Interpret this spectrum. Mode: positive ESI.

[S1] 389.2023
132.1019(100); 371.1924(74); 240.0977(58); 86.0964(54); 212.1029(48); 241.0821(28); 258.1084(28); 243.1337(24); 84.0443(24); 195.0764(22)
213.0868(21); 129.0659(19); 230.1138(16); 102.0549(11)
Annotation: Ion formula C16H29N4O7+; adduct and structure open. This ion alone may not settle the call. Eluted at 8.1 min.
Peak assignments: 371.1924 C16H27N4O6+ (loss of H2O) | 258.1084 C10H16N3O5+ | 243.1337 C11H19N2O4+ | 241.0821 C10H13N2O5+ | 240.0977 C10H14N3O4+ | 230.1138 C9H16N3O4+ | 213.0868 C9H13N2O4+ | 212.1029 C9H14N3O3+ | 195.0764 C9H11N2O3+ | 132.1019 C6H14NO2+ | 129.0659 C5H9N2O2+ | 102.0549 C4H8NO2+ | 86.0964 C5H12N+ | 84.0443 C4H6NO+

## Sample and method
Sample origin: Homo sapiens
This injection: method: LC-MS/MS positive, data-dependent MS2 setting IE1; material: vaginal fluid
Data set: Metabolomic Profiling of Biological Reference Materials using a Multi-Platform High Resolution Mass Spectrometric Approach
